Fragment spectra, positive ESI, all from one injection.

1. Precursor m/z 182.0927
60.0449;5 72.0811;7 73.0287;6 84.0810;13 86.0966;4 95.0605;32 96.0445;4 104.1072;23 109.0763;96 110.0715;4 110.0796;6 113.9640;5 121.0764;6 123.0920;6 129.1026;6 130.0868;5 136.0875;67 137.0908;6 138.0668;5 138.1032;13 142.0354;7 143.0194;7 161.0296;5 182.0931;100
C8H12N3O2+; most likely C8H11N3O2 as [M+H]+. No structure assigned. tR 14 s.
Peaks: 182.0931 C8H12N3O2+ (precursor); 138.1032 C7H12N3+; 138.0668 C6H8N3O+; 136.0875 C7H10N3+; 123.0920 C7H11N2+; 121.0764 C7H9N2+; 110.0715 C5H8N3+; 109.0763 C6H9N2+; 96.0445 C5H6NO+; 95.0605 C5H7N2+; 86.0966 C5H12N+; 84.0810 C5H10N+; 73.0287 C3H5O2+; 72.0811 C4H10N+; 60.0449 C2H6NO+
Chance of each structure for C8H11N3O2 [M+H]+: 34% CC1NC(C(=O)O)Cc2[nH]cnc21; 5% CC1(C(=O)O)Cc2nc[nH]c2CN1; 61% none of these

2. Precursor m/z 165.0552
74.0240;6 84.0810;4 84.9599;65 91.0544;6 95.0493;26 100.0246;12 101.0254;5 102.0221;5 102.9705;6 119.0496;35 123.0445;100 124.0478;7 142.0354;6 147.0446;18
The ion is C9H9O3+. tR 22 s.
Peaks: 147.0446 C9H7O2+; 123.0445 C7H7O2+; 119.0496 C8H7O+; 95.0493 C6H7O+; 91.0544 C7H7+

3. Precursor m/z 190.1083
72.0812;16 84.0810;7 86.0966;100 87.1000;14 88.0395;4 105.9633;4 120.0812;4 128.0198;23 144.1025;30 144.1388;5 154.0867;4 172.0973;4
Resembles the [M+H]+ spectrum of Gly-Ile (CCC(C)C(NC(=O)CN)C(=O)O, m/z 189.1234); the precursor differs by +O -HN. 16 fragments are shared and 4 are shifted. So [M+H]+ of C8H15NO4. Treat the relationship as a lead only. tR 28 s.
Peaks: 172.0973 C8H14NO3+; 144.1025 C7H14NO2+; 88.0395 C3H6NO2+; 86.0966 C5H12N+; 84.0810 C5H10N+; 72.0812 C4H10N+

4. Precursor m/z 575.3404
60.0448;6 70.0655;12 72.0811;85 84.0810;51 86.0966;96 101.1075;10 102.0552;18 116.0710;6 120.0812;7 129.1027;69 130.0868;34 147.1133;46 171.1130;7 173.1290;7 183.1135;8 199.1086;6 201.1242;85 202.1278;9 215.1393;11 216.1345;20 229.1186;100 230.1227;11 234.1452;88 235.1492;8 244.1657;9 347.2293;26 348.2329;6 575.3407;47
C25H47N6O9+; most likely C25H46N6O9 as [M+H]+. No structure assigned. Likely class: Carboxylic acids and derivatives. tR 38 s.
Peaks: 575.3407 C25H47N6O9+ (precursor); 347.2293 C15H31N4O5+; 244.1657 C11H22N3O3+; 234.1452 C9H20N3O4+; 229.1186 C10H17N2O4+; 216.1345 C9H18N3O3+; 215.1393 C10H19N2O3+; 201.1242 C9H17N2O3+; 199.1086 C9H15N2O3+; 183.1135 C9H15N2O2+; 173.1290 C8H17N2O2+; 171.1130 C8H15N2O2+; 147.1133 C6H15N2O2+; 130.0868 C6H12NO2+; 129.1027 C6H13N2O+; 120.0812 C8H10N+; 116.0710 C5H10NO2+; 102.0552 C4H8NO2+; 101.1075 C5H13N2+; 86.0966 C5H12N+; 84.0810 C5H10N+; 72.0811 C4H10N+; 70.0655 C4H8N+; 60.0448 C2H6NO+
Chance of each structure for C25H46N6O9 [M+H]+: 13% CCC(C)C(NC(=O)C(CCC(=O)O)NC(=O)C(N)C(C)C)C(=O)NC(CO)C(=O)NC(CCCCN)C(=O)O (in silico); 87% none of these

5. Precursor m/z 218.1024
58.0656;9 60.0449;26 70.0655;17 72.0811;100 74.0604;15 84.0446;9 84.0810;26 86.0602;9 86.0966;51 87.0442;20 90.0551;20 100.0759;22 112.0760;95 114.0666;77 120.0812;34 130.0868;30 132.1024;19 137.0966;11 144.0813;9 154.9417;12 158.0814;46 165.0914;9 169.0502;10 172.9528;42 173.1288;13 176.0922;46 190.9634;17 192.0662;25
C9H16NO5+; most likely C9H15NO5 as [M+H]+. No structure assigned. tR 57 s.
Peaks: 176.0922 C7H14NO4+; 169.0502 C8H9O4+; 158.0814 C7H12NO3+; 132.1024 C6H14NO2+; 130.0868 C6H12NO2+; 120.0812 C8H10N+; 112.0760 C6H10NO+; 100.0759 C5H10NO+; 90.0551 C3H8NO2+; 87.0442 C4H7O2+; 86.0966 C5H12N+; 86.0602 C4H8NO+; 84.0810 C5H10N+; 84.0446 C4H6NO+; 74.0604 C3H8NO+; 72.0811 C4H10N+; 70.0655 C4H8N+; 60.0449 C2H6NO+; 58.0656 C3H8N+

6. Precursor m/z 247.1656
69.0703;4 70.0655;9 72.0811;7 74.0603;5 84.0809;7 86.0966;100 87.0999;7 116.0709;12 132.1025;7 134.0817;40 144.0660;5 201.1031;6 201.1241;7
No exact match. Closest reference: Leu-met, CSCCC(NC(=O)C(N)CC(C)C)C(=O)O ([M+H]+ 263.1424), shifted by -15.9772 (+O -S). 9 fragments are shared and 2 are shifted. Likely C11H22N2O4, observed as [M+H]+. The formula is firmer than the structure. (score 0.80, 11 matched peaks). tR 58 s.
Peaks: 134.0817 C5H12NO3+; 132.1025 C6H14NO2+; 116.0709 C5H10NO2+; 86.0966 C5H12N+; 84.0809 C5H10N+; 72.0811 C4H10N+; 70.0655 C4H8N+; 69.0703 C5H9+

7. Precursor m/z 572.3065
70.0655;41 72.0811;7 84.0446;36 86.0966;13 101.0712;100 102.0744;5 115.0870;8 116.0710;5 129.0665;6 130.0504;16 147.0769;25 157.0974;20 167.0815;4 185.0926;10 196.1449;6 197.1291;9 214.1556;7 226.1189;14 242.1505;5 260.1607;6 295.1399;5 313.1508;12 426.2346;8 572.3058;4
C24H42N7O9+; most likely C24H41N7O9 as [M+H]+. No structure assigned. Likely class: Polypeptides. tR 62 s.
Peaks: 572.3058 C24H42N7O9+ (precursor); 426.2346 C19H32N5O6+; 260.1607 C11H22N3O4+; 242.1505 C11H20N3O3+; 226.1189 C10H16N3O3+; 214.1556 C10H20N3O2+; 197.1291 C10H17N2O2+; 196.1449 C10H18N3O+; 185.0926 C8H13N2O3+; 167.0815 C8H11N2O2+; 157.0974 C7H13N2O2+; 147.0769 C5H11N2O3+; 130.0504 C5H8NO3+; 129.0665 C5H9N2O2+; 116.0710 C5H10NO2+; 115.0870 C5H11N2O+; 101.0712 C4H9N2O+; 86.0966 C5H12N+; 84.0446 C4H6NO+; 72.0811 C4H10N+; 70.0655 C4H8N+

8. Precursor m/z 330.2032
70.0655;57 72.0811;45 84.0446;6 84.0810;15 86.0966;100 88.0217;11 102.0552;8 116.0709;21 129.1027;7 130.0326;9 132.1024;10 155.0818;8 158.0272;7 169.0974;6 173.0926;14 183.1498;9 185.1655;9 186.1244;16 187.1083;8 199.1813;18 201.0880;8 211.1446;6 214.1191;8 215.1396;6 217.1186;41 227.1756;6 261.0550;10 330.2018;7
C15H28N3O5+; most likely C15H27N3O5 as [M+H]+. No structure assigned. tR 64 s.
Peaks: 330.2018 C15H28N3O5+ (precursor); 227.1756 C12H23N2O2+; 217.1186 C9H17N2O4+; 215.1396 C10H19N2O3+; 214.1191 C9H16N3O3+; 211.1446 C11H19N2O2+; 201.0880 C8H13N2O4+; 199.1813 C11H23N2O+; 187.1083 C8H15N2O3+; 186.1244 C8H16N3O2+; 185.1655 C10H21N2O+; 183.1498 C10H19N2O+; 173.0926 C7H13N2O3+; 169.0974 C8H13N2O2+; 155.0818 C7H11N2O2+; 132.1024 C6H14NO2+; 129.1027 C6H13N2O+; 116.0709 C5H10NO2+; 102.0552 C4H8NO2+; 86.0966 C5H12N+; 84.0810 C5H10N+; 84.0446 C4H6NO+; 72.0811 C4H10N+; 70.0655 C4H8N+
Chance of each structure for C15H27N3O5 [M+H]+: 9% Ile-Pro-Thr, CCC(C)C(N)C(=O)N1CCCC1C(=O)NC(C(=O)O)C(C)O; 6% Leu-Pro-Thr, CC(C)CC(N)C(=O)N1CCCC1C(=O)NC(C(=O)O)C(C)O; 85% none of these

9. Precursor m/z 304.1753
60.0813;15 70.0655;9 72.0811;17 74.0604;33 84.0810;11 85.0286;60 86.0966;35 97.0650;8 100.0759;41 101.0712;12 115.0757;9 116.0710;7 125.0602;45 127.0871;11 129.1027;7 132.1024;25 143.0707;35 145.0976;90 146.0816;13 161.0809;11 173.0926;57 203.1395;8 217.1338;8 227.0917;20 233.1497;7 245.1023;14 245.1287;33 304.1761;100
Level 3: CAR 7:1;O2 | C14H25NO6 | [M+H]+. tR 67 s.
Peaks: 304.1761 C14H26NO6+ (precursor); 245.1023 C11H17O6+; 227.0917 C11H15O5+; 161.0809 C7H13O4+; 146.0816 C6H12NO3+; 143.0707 C7H11O3+; 132.1024 C6H14NO2+; 125.0602 C7H9O2+; 116.0710 C5H10NO2+; 115.0757 C6H11O2+; 100.0759 C5H10NO+; 97.0650 C6H9O+; 86.0966 C5H12N+; 85.0286 C4H5O2+; 84.0810 C5H10N+; 74.0604 C3H8NO+; 72.0811 C4H10N+; 70.0655 C4H8N+; 60.0813 C3H10N+

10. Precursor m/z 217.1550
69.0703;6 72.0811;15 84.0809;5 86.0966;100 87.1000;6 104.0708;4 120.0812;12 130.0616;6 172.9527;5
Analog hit: Leucylvaline | CC(C)CC(N)C(=O)NC(C(=O)O)C(C)C | [M+H]+ | delta -14.0157 | -CH2. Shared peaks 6, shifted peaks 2. Formula C10H20N2O3, [M+H]+. The scaffold is a hypothesis. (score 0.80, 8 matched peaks). tR 68 s.
Peaks: 104.0708 C4H10NO2+; 86.0966 C5H12N+; 72.0811 C4H10N+; 69.0703 C5H9+

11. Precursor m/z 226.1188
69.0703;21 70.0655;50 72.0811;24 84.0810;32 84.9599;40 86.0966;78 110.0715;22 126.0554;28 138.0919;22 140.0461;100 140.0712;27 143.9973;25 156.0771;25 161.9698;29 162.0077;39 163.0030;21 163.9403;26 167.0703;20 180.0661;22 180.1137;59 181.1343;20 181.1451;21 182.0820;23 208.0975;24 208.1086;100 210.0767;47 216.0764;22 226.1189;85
Tentative composition C10H16N3O3+. tR 71 s.
Peaks: 226.1189 C10H16N3O3+ (precursor); 208.1086 C10H14N3O2+; 182.0820 C9H12NO3+; 180.1137 C9H14N3O+; 180.0661 C9H10NO3+; 167.0703 C9H11O3+; 156.0771 C6H10N3O2+; 140.0712 C7H10NO2+; 140.0461 C5H6N3O2+; 138.0919 C8H12NO+; 126.0554 C6H8NO2+; 110.0715 C5H8N3+; 86.0966 C5H12N+; 84.0810 C5H10N+; 72.0811 C4H10N+; 70.0655 C4H8N+; 69.0703 C5H9+

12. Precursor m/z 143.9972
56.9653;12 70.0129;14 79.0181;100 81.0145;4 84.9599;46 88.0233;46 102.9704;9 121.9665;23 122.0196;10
Unknown. tR 74 s.

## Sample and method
Source: Mus musculus
Instrument: Q-Exactive
Study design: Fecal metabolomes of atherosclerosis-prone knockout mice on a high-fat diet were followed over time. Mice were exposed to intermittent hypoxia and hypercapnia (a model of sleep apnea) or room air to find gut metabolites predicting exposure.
This injection: material: feces
Study: assorted dataset
